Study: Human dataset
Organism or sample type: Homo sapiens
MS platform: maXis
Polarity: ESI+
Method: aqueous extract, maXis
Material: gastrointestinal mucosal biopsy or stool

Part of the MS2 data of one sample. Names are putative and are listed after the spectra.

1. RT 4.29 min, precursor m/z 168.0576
168.0573 23 precursor
153.0334 13
152.0278 13
151.0303 14 C9H8Cl+ loss of NH3
149.0148 6
133.0876 10
132.0796 11 C9H10N+ loss of HCl
131.0716 4
127.0143 6
125.0146 11 C7H6Cl+ loss of C2H5N
118.0651 13
117.0589 12
116.0627 100
115.0544 92
105.0709 5 C8H9+ loss of CH2ClN
2. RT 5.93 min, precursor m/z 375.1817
203.0423 30
202.0490 17
201.0458 100
167.0799 4
166.0773 45
165.0695 15 C13H9+
3. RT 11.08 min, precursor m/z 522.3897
505.3902 16
504.3913 12
477.2660 9
461.3101 8
369.3875 17
368.3839 29
367.1812 9
352.3774 13
351.3770 20
350.3763 100 C24H48N+ loss of C3H9O6P
341.3042 9 C21H41O3+ loss of C6H16NO3P
339.2966 15
258.0035 9
252.9458 10
251.1353 9
198.0556 9
190.9750 8
186.9617 9
184.0728 44 C5H15NO4P+
155.0061 19
151.1434 9
150.9443 20
4. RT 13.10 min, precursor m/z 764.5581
720.8099 8
584.4700 9
582.5177 8
549.3281 9 C31H50O6P+
535.1935 9
482.3968 9
481.3396 8 C28H50O4P+
477.3223 8
429.2267 9
359.2655 8
357.3668 11
339.2942 8
336.2036 11
285.9986 8
285.8135 10
209.0141 10
192.9466 9
190.9008 10
185.0780 9
184.0724 100 C5H15NO4P+
181.0497 9 C9H9O4+
109.0596 9
5. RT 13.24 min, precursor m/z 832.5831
832.5848 13 precursor
830.5680 10
773.4875 10
721.4620 11
647.5376 10
611.7140 11
594.9957 10
573.4884 17 C37H65O4+
560.2596 10
513.0560 10
497.2755 10
461.9944 10
424.3260 9
379.2574 11 C19H40O5P+
284.9865 10
283.9997 15
267.0027 17 C11H8O6P+
186.0756 10
185.0779 11
184.1099 10 C6H19NO3P+
184.0722 100 C5H15NO4P+
98.9827 10 H4O4P+
6. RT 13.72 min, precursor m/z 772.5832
772.5882 7 precursor
772.5795 6 precursor
732.5067 13
731.4962 13
630.5622 5
629.5407 4
612.5454 4 C37H75NO3P+ loss of C6H8O5
385.2702 6
307.3017 4
185.0792 9 C9H13O4+
184.0728 100 C5H15NO4P+
164.0080 13
125.0003 6 C2H6O4P+
7. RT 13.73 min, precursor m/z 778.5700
732.4920 11
638.5627 9 C39H77NO3P+ loss of C6H4O4
637.5553 12 C43H73O3+ loss of C2H8NO4P
636.5511 9
635.5385 8
597.4730 13
575.4927 9
466.3191 8
392.2888 18 C20H43NO4P+
389.3030 25 C25H41O3+
388.2935 23 C21H43NO3P+
387.2867 100 C25H39O3+
386.2860 11
385.2708 27
307.2960 25
265.2530 8 C18H33O+
184.0719 38 C5H15NO4P+
149.0965 9 C10H13O+
146.9811 15
135.1140 8
131.0858 11 C10H11+
123.1141 11
8. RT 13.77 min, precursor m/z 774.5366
774.5283 15
772.5800 8
733.5247 6
732.4927 7 C40H72NNaO7P+ loss of C3H6
732.4783 6
731.4987 22 C41H73NaO7P+ loss of C2H5N
634.5087 6
463.2313 11
392.2915 9
388.2932 8
387.2875 9
386.2753 9
385.2697 34
307.2958 13 C19H40NaO+
294.3056 8
195.0173 6 C7H9NaO3P+
185.0771 17
184.0734 100
164.0056 21
121.1041 7
120.9666 7
107.0847 8 C8H11+
9. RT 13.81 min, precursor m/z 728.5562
588.5349 5 C38H70NO3+ loss of C3H9O4P
587.5363 6 C39H71O3+ loss of C2H8NO4P
466.3340 5
393.2888 6
392.2917 17
339.2847 21
338.2781 22
337.2720 100 C21H37O3+
308.2938 5 C20H38NO+
307.2952 12
306.2753 8
294.3117 7
263.2366 10 C18H31O+
184.0728 5 C5H15NO4P+
123.1180 4
95.0875 4
10. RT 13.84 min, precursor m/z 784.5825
784.5740 10 precursor
782.5620 20
723.4923 10
599.4952 7
577.5151 6 C37H69O4+
185.0752 10
184.0731 100 C5H15NO4P+
146.9822 8
124.9993 4 C2H6O4P+
11. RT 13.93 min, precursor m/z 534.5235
299.3062 19
283.2838 6
282.2779 100 C18H36NO+
281.2949 20
264.2674 26 C18H34N+
262.2542 7 C18H32N+
254.2567 7
252.2685 7 C17H34N+
119.8820 4
12. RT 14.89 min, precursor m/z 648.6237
646.5605 5
630.6165 18 C42H80NO2+ loss of H2O
612.5969 8
470.5042 6
415.2059 5
331.3325 7 C24H43+
287.0066 6
283.2964 5 C19H39O+
283.2730 6
282.2787 21 C18H36NO+
280.2664 6
266.2767 5
265.2694 28
264.2675 100 C18H34N+
263.2495 10
253.2785 6
252.2671 22 C17H34N+
211.2013 6
186.9867 5
156.1433 6
149.1216 5
135.1160 6 C10H15+

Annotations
1 (168.0576): Ion formula C9H11ClN+; adduct and structure open. Class: Benzene and substituted derivatives. May be an in-source fragment.
2 (375.1817): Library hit: Hydroxyzine; C21H27ClN2O2; [M+H]+; OCCOCCN1CCN(C(c2ccccc2)c2ccc(Cl)cc2)CC1.
3 (522.3897): Ion formula C27H57NO6P+; adduct and structure open.
4 (764.5581): Level 3: PC O-36:6 | C44H78NO7P | [M+H]+. Sum composition; the individual chains are not resolved.
5 (832.5831): phosphatidylcholine; PC 40:7; C48H82NO8P; [M+H]+.
6 (772.5832): Ion formula C43H83NO8P+; adduct and structure open.
7 (778.5700): Ion formula C45H81NO7P+; adduct and structure open.
8 (774.5366): Ion formula C43H78NNaO7P+; adduct and structure open. This ion alone may not settle the call.
9 (728.5562): C41H79NO7P+; most likely C41H78NO7P as [M+H]+. No structure assigned. Class: Glycerophospholipids.
10 (784.5825): C44H83NO8P+; most likely C44H82NO8P as [M+H]+. No structure assigned.
11 (534.5235): C35H68NO2+; most likely C35H69NO3 as [M+H-H2O]+. No structure assigned.
12 (648.6237): ceramide; Cer 18:1;O2/24:1; C42H81NO3; [M+H]+. Double-bond positions are not determined.
